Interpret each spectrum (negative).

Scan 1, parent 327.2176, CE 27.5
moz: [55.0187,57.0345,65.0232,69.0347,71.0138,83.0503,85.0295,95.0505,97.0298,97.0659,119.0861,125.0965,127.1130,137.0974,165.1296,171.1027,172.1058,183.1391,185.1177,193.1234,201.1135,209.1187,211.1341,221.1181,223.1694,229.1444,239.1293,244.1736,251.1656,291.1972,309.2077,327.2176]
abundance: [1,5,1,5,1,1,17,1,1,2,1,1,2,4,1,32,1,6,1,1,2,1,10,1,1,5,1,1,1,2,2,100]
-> Tentative: FA 18:2;O3 (C18H32O5, [M-H]-). Belongs to fatty acid.
Fragment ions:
  327.2176: precursor
  309.2077: C18H29O4- loss of H2O
  291.1972: C18H27O3- loss of 2 H2O
  239.1293: C13H19O4- loss of C5H12O
  229.1444: C12H21O4- loss of C6H10O
  211.1341: C12H19O3- loss of C6H12O2
  209.1187: C12H17O3- loss of C6H14O2
  193.1234: C12H17O2- loss of C6H14O3
  185.1177: C10H17O3- loss of C8H14O2
  183.1391: C11H19O2- loss of C7H12O3
  171.1027: C9H15O3- loss of C9H16O2
  165.1296: C11H17O- loss of C7H14O4
  127.1130: C8H15O-
  97.0659: C6H9O-
  97.0298: C5H5O2-
  95.0505: C6H7O-
  85.0295: C4H5O2-
  71.0138: C3H3O2-
  57.0345: C3H5O-

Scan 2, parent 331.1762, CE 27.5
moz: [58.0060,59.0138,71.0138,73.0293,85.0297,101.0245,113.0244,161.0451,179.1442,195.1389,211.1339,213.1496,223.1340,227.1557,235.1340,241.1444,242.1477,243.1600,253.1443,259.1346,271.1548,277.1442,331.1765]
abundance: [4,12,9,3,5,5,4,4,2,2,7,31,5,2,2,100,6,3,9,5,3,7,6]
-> C16H27O7-; most likely C16H28O7 as [M-H]-. No structure assigned. Estimated probability 0.97.
Fragment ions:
  331.1765: precursor
  277.1442: C16H21O4- loss of 3 H2O
  259.1346: C16H19O3- loss of H8O4
  253.1443: C14H21O4- loss of C2H6O3
  241.1444: C13H21O4- loss of C3H6O3
  223.1340: C13H19O3- loss of C3H8O4
  213.1496: C12H21O3- loss of C4H6O4
  211.1339: C12H19O3- loss of C4H8O4
  161.0451: C6H9O5- loss of C10H18O2
  113.0244: C5H5O3-
  101.0245: C4H5O3-
  85.0297: C4H5O2-
  71.0138: C3H3O2-
  59.0138: C2H3O2-

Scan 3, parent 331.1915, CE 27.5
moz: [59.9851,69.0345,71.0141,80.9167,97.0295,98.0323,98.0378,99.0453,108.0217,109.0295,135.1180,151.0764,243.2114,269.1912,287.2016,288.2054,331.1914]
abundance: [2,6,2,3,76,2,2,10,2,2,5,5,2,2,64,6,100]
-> Ion formula C20H27O4-; adduct and structure open. Class: Prenol lipids. Estimated probability 0.99.
Fragment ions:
  331.1914: precursor
  287.2016: C19H27O2- loss of CO2
  151.0764: C9H11O2- loss of C11H16O2
  135.1180: C10H15- loss of C10H12O4
  99.0453: C5H7O2-
  97.0295: C5H5O2-
  69.0345: C4H5O-

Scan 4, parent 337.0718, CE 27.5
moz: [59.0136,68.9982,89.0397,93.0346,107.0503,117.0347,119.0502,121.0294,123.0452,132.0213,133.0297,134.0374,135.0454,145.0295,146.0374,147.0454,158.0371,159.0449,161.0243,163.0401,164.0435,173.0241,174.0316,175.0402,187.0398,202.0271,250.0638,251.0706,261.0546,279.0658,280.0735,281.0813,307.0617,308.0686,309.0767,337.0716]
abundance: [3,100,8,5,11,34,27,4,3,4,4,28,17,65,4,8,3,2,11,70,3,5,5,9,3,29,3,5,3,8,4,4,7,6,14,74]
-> Ion formula C19H13O6-; adduct and structure open. Estimated probability 1.00.
Fragment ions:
  337.0716: precursor
  309.0767: C18H13O5- loss of CO
  307.0617: C18H11O5- loss of CH2O
  279.0658: C17H11O4- loss of C2H2O2
  202.0271: C11H6O4-•
  175.0402: C10H7O3- loss of C9H6O3
  163.0401: C9H7O3- loss of C10H6O3
  161.0243: C9H5O3- loss of C10H8O3
  147.0454: C9H7O2- loss of C10H6O4
  145.0295: C9H5O2- loss of C10H8O4
  135.0454: C8H7O2-
  134.0374: C8H6O2-•
  121.0294: C7H5O2-
  119.0502: C8H7O-
  117.0347: C8H5O-
  107.0503: C7H7O-
  93.0346: C6H5O-
  89.0397: C7H5-
  68.9982: C3HO2-

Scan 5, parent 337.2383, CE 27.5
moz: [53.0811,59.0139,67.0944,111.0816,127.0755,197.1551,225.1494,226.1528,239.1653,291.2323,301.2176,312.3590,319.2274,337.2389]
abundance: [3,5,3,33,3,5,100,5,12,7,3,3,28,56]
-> Ion formula C20H33O4-; adduct and structure open. Estimated probability 1.00.
Fragment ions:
  337.2389: precursor
  319.2274: C20H31O3- loss of H2O
  291.2323: C19H31O2- loss of CH2O2
  239.1653: C14H23O3- loss of C6H10O
  225.1494: C13H21O3- loss of C7H12O
  197.1551: C12H21O2- loss of C8H12O2
  111.0816: C7H11O-
  59.0139: C2H3O2-

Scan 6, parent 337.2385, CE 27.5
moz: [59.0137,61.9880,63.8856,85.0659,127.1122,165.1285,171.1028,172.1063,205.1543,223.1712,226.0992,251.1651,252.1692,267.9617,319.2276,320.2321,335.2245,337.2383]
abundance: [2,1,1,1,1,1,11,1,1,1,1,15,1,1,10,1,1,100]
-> Ion formula C20H33O4-; adduct and structure open. Estimated probability 1.00.
Fragment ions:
  337.2383: precursor
  319.2276: C20H31O3- loss of H2O
  251.1651: C15H23O3- loss of C5H10O
  223.1712: C14H23O2- loss of C6H10O2
  171.1028: C9H15O3- loss of C11H18O
  165.1285: C11H17O- loss of C9H16O3
  127.1122: C8H15O-
  85.0659: C5H9O-
  59.0137: C2H3O2-

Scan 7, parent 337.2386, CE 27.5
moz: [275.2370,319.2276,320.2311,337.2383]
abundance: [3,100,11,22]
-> Ion formula C20H33O4-; adduct and structure open. Estimated probability 1.00.
Fragment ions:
  337.2383: precursor
  319.2276: C20H31O3- loss of H2O

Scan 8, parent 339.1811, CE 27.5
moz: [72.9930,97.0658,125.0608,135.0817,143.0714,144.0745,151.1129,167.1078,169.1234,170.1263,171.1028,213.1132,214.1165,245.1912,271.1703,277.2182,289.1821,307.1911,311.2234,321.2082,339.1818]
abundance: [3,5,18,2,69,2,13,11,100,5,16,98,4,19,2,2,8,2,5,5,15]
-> C18H27O6-; most likely C18H28O6 as [M-H]-. No structure assigned. Estimated probability 0.97.
Fragment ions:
  339.1818: precursor
  213.1132: C11H17O4- loss of C7H10O2
  171.1028: C9H15O3- loss of C9H12O3
  169.1234: C10H17O2- loss of C8H10O4
  167.1078: C10H15O2- loss of C8H12O4
  151.1129: C10H15O- loss of C8H12O5
  143.0714: C7H11O3- loss of C11H16O3
  125.0608: C7H9O2-
  97.0658: C6H9O-

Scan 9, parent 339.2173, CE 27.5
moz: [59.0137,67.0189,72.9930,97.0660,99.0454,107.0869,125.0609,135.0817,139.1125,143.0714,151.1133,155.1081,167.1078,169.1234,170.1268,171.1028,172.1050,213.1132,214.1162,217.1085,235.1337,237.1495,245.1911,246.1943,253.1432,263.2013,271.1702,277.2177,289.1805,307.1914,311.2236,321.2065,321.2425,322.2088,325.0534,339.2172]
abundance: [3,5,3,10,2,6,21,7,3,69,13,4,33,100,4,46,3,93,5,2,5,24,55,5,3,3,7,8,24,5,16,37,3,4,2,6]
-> C19H31O5-; most likely C19H32O5 as [M-H]-. No structure assigned. Estimated probability 0.99.
Fragment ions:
  339.2172: precursor
  311.2236: C18H31O4- loss of CO
  307.1914: C18H27O4- loss of CH4O
  289.1805: C18H25O3- loss of CH6O2
  277.2177: C18H29O2- loss of CH2O3
  271.1702: C18H23O2- loss of CH8O3
  245.1911: C17H25O- loss of C2H6O4
  237.1495: C14H21O3- loss of C5H10O2
  235.1337: C14H19O3- loss of C5H12O2
  213.1132: C11H17O4- loss of C8H14O
  171.1028: C9H15O3- loss of C10H16O2
  169.1234: C10H17O2- loss of C9H14O3
  167.1078: C10H15O2- loss of C9H16O3
  155.1081: C9H15O2- loss of C10H16O3
  151.1133: C10H15O- loss of C9H16O4
  143.0714: C7H11O3- loss of C12H20O2
  135.0817: C9H11O-
  125.0609: C7H9O2-
  107.0869: C8H11-
  97.0660: C6H9O-
  67.0189: C4H3O-
Possible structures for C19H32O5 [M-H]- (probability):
  0.18 CCC=CCC(O)C=CC(=O)C(CCCCCCCC(=O)O)OC (in silico)
  0.04 CCCCCC(C=CC1C(O)CC(=O)C1CCCCC(=O)O)OC
  0.78 something else

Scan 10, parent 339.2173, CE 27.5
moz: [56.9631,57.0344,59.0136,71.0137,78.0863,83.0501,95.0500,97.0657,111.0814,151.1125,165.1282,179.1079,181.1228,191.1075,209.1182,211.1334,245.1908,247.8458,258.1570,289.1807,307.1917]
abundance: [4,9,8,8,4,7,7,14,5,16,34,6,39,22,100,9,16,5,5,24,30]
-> C19H31O5-; most likely C19H32O5 as [M-H]-. No structure assigned. Class: Fatty Acyls. Estimated probability 0.95.
Fragment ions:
  307.1917: C18H27O4- loss of CH4O
  289.1807: C18H25O3- loss of CH6O2
  245.1908: C17H25O- loss of C2H6O4
  211.1334: C12H19O3- loss of C7H12O2
  209.1182: C12H17O3- loss of C7H14O2
  191.1075: C12H15O2- loss of C7H16O3
  181.1228: C11H17O2- loss of C8H14O3
  179.1079: C11H15O2- loss of C8H16O3
  165.1282: C11H17O- loss of C8H14O4
  151.1125: C10H15O- loss of C9H16O4
  111.0814: C7H11O-
  97.0657: C6H9O-
  95.0500: C6H7O-
  83.0501: C5H7O-
  71.0137: C3H3O2-
  59.0136: C2H3O2-
  57.0344: C3H5O-

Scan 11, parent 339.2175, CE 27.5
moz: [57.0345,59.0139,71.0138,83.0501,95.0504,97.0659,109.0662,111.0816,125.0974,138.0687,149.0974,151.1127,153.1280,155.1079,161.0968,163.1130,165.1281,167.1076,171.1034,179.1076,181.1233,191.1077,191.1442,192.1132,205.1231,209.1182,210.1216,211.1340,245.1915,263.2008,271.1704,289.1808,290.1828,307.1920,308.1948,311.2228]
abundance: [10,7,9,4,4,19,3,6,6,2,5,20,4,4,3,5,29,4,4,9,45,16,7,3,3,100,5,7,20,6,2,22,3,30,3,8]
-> C19H31O5-; most likely C19H32O5 as [M-H]-. No structure assigned. Class: Fatty Acyls. Estimated probability 0.94.
Fragment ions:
  311.2228: C18H31O4- loss of CO
  307.1920: C18H27O4- loss of CH4O
  289.1808: C18H25O3- loss of CH6O2
  245.1915: C17H25O- loss of C2H6O4
  211.1340: C12H19O3- loss of C7H12O2
  209.1182: C12H17O3- loss of C7H14O2
  191.1442: C13H19O- loss of C6H12O4
  191.1077: C12H15O2- loss of C7H16O3
  181.1233: C11H17O2- loss of C8H14O3
  179.1076: C11H15O2- loss of C8H16O3
  167.1076: C10H15O2- loss of C9H16O3
  165.1281: C11H17O- loss of C8H14O4
  163.1130: C11H15O- loss of C8H16O4
  155.1079: C9H15O2- loss of C10H16O3
  151.1127: C10H15O- loss of C9H16O4
  149.0974: C10H13O- loss of C9H18O4
  125.0974: C8H13O-
  111.0816: C7H11O-
  97.0659: C6H9O-
  83.0501: C5H7O-
  71.0138: C3H3O2-
  59.0139: C2H3O2-
  57.0345: C3H5O-

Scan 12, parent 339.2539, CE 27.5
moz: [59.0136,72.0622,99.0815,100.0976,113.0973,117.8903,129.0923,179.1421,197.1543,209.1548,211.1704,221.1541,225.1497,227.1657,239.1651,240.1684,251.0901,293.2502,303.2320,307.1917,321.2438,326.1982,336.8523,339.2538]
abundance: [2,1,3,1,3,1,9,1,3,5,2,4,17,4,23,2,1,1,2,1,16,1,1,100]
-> Ion formula C20H35O4-; adduct and structure open. Class: Fatty Acyls. Estimated probability 1.00.
Fragment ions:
  339.2538: precursor
  321.2438: C20H33O3- loss of H2O
  239.1651: C14H23O3- loss of C6H12O
  227.1657: C13H23O3- loss of C7H12O
  225.1497: C13H21O3- loss of C7H14O
  221.1541: C14H21O2- loss of C6H14O2
  211.1704: C13H23O2- loss of C7H12O2
  209.1548: C13H21O2- loss of C7H14O2
  197.1543: C12H21O2- loss of C8H14O2
  129.0923: C7H13O2-
  113.0973: C7H13O-
  99.0815: C6H11O-
  59.0136: C2H3O2-

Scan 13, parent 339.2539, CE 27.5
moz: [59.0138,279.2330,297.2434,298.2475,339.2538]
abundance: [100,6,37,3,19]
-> Ion formula C20H35O4-; adduct and structure open. Class: Fatty Acyls. Estimated probability 1.00.
Fragment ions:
  339.2538: precursor
  297.2434: C18H33O3- loss of C2H2O
  279.2330: C18H31O2- loss of C2H4O2
  59.0138: C2H3O2-

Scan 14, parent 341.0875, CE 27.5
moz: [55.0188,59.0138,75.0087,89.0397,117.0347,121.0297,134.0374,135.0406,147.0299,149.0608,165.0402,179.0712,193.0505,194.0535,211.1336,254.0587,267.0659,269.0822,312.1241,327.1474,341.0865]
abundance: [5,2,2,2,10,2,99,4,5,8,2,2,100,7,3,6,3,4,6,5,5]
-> C15H17O9-; most likely C15H18O9 as [M-H]-. No structure assigned. Class: Cinnamic acids and derivatives. Estimated probability 0.98.
Fragment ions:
  341.0865: precursor
  193.0505: C10H9O4- loss of C5H8O5
  149.0608: C9H9O2- loss of C6H8O7
  147.0299: C5H7O5- loss of C10H10O4
  134.0374: C8H6O2-•
  117.0347: C8H5O-
  55.0188: C3H3O-

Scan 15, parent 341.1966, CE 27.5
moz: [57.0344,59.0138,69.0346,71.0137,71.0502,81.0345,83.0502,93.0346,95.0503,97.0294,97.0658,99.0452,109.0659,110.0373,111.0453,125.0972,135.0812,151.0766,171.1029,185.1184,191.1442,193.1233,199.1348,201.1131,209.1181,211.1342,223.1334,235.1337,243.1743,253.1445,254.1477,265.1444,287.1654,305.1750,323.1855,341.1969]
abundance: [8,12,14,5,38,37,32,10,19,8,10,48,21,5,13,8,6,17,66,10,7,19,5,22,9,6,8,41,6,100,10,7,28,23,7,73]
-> C18H29O6-; most likely C18H30O6 as [M-H]-. No structure assigned. Estimated probability 0.97.
Fragment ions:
  341.1969: precursor
  287.1654: C18H23O3- loss of 3 H2O
  265.1444: C15H21O4- loss of C3H8O2
  253.1445: C14H21O4- loss of C4H8O2
  235.1337: C14H19O3- loss of C4H10O3
  223.1334: C13H19O3- loss of C5H10O3
  211.1342: C12H19O3- loss of C6H10O3
  209.1181: C12H17O3- loss of C6H12O3
  201.1131: C10H17O4- loss of C8H12O2
  199.1348: C11H19O3- loss of C7H10O3
  193.1233: C12H17O2- loss of C6H12O4
  191.1442: C13H19O- loss of C5H10O5
  185.1184: C10H17O3- loss of C8H12O3
  171.1029: C9H15O3- loss of C9H14O3
  151.0766: C9H11O2- loss of C9H18O4
  135.0812: C9H11O-
  125.0972: C8H13O-
  111.0453: C6H7O2-
  109.0659: C7H9O-
  99.0452: C5H7O2-
  97.0658: C6H9O-
  97.0294: C5H5O2-
  95.0503: C6H7O-
  93.0346: C6H5O-
  83.0502: C5H7O-
  81.0345: C5H5O-
  71.0502: C4H7O-
  71.0137: C3H3O2-
  69.0346: C4H5O-
  59.0138: C2H3O2-
  57.0344: C3H5O-

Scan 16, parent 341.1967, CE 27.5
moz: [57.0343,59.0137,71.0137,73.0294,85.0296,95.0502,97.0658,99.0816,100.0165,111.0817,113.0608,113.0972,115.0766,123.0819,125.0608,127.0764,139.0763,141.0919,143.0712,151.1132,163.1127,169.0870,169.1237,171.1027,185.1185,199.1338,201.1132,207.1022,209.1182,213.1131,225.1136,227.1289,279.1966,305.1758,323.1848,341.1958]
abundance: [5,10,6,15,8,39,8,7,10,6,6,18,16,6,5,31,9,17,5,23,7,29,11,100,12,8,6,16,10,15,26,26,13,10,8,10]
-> Ion formula C18H29O6-; adduct and structure open. Estimated probability 1.00.
Fragment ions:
  341.1958: precursor
  305.1758: C18H25O4- loss of 2 H2O
  279.1966: C17H27O3- loss of CH2O3
  227.1289: C12H19O4- loss of C6H10O2
  225.1136: C12H17O4- loss of C6H12O2
  213.1131: C11H17O4- loss of C7H12O2
  209.1182: C12H17O3- loss of C6H12O3
  207.1022: C12H15O3- loss of C6H14O3
  201.1132: C10H17O4- loss of C8H12O2
  199.1338: C11H19O3- loss of C7H10O3
  185.1185: C10H17O3- loss of C8H12O3
  171.1027: C9H15O3- loss of C9H14O3
  169.1237: C10H17O2- loss of C8H12O4
  169.0870: C9H13O3- loss of C9H16O3
  163.1127: C11H15O- loss of C7H14O5
  151.1132: C10H15O- loss of C8H14O5
  143.0712: C7H11O3- loss of C11H18O3
  141.0919: C8H13O2-
  139.0763: C8H11O2-
  127.0764: C7H11O2-
  125.0608: C7H9O2-
  123.0819: C8H11O-
  115.0766: C6H11O2-
  113.0972: C7H13O-
  113.0608: C6H9O2-
  111.0817: C7H11O-
  99.0816: C6H11O-
  97.0658: C6H9O-
  95.0502: C6H7O-
  85.0296: C4H5O2-
  73.0294: C3H5O2-
  71.0137: C3H3O2-
  59.0137: C2H3O2-
  57.0343: C3H5O-

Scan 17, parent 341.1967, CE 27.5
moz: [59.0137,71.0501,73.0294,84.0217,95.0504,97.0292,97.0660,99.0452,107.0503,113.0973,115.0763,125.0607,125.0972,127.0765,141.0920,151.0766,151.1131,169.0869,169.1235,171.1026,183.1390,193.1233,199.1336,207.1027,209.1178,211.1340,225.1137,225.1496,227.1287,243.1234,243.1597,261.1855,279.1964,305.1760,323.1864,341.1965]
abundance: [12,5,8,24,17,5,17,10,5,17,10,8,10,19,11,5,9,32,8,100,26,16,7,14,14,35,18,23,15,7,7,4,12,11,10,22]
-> C18H29O6-; most likely C18H30O6 as [M-H]-. No structure assigned. Estimated probability 0.94.
Fragment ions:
  341.1965: precursor
  323.1864: C18H27O5- loss of H2O
  305.1760: C18H25O4- loss of 2 H2O
  279.1964: C17H27O3- loss of CH2O3
  261.1855: C17H25O2- loss of CH4O4
  243.1597: C13H23O4- loss of C5H6O2
  243.1234: C12H19O5- loss of C6H10O
  227.1287: C12H19O4- loss of C6H10O2
  225.1496: C13H21O3- loss of C5H8O3
  225.1137: C12H17O4- loss of C6H12O2
  211.1340: C12H19O3- loss of C6H10O3
  209.1178: C12H17O3- loss of C6H12O3
  207.1027: C12H15O3- loss of C6H14O3
  199.1336: C11H19O3- loss of C7H10O3
  193.1233: C12H17O2- loss of C6H12O4
  183.1390: C11H19O2- loss of C7H10O4
  171.1026: C9H15O3- loss of C9H14O3
  169.1235: C10H17O2- loss of C8H12O4
  169.0869: C9H13O3- loss of C9H16O3
  151.1131: C10H15O- loss of C8H14O5
  151.0766: C9H11O2- loss of C9H18O4
  141.0920: C8H13O2-
  127.0765: C7H11O2-
  125.0972: C8H13O-
  125.0607: C7H9O2-
  115.0763: C6H11O2-
  113.0973: C7H13O-
  107.0503: C7H7O-
  99.0452: C5H7O2-
  97.0660: C6H9O-
  97.0292: C5H5O2-
  95.0504: C6H7O-
  73.0294: C3H5O2-
  71.0501: C4H7O-
  59.0137: C2H3O2-

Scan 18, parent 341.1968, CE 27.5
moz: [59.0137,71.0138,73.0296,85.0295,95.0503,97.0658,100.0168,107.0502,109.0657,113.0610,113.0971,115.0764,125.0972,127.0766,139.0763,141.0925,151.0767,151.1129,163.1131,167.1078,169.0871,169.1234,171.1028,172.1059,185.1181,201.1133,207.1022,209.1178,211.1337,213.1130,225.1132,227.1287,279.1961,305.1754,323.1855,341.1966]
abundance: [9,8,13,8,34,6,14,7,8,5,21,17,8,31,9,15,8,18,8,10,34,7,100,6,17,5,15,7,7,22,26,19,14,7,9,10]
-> Ion formula C18H29O6-; adduct and structure open. Estimated probability 1.00.
Fragment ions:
  341.1966: precursor
  305.1754: C18H25O4- loss of 2 H2O
  279.1961: C17H27O3- loss of CH2O3
  227.1287: C12H19O4- loss of C6H10O2
  225.1132: C12H17O4- loss of C6H12O2
  213.1130: C11H17O4- loss of C7H12O2
  211.1337: C12H19O3- loss of C6H10O3
  209.1178: C12H17O3- loss of C6H12O3
  207.1022: C12H15O3- loss of C6H14O3
  201.1133: C10H17O4- loss of C8H12O2
  185.1181: C10H17O3- loss of C8H12O3
  171.1028: C9H15O3- loss of C9H14O3
  169.1234: C10H17O2- loss of C8H12O4
  169.0871: C9H13O3- loss of C9H16O3
  167.1078: C10H15O2- loss of C8H14O4
  163.1131: C11H15O- loss of C7H14O5
  151.1129: C10H15O- loss of C8H14O5
  151.0767: C9H11O2- loss of C9H18O4
  141.0925: C8H13O2-
  139.0763: C8H11O2-
  127.0766: C7H11O2-
  125.0972: C8H13O-
  115.0764: C6H11O2-
  113.0971: C7H13O-
  113.0610: C6H9O2-
  109.0657: C7H9O-
  107.0502: C7H7O-
  97.0658: C6H9O-
  95.0503: C6H7O-
  85.0295: C4H5O2-
  73.0296: C3H5O2-
  71.0138: C3H3O2-
  59.0137: C2H3O2-

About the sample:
Species named by the depositors: Rostellularia procumbens
Mass spectrometer: Q Exactive
Study: Reference metabolome of Rostellularia procumbens, several tissues, redundant spectra removed
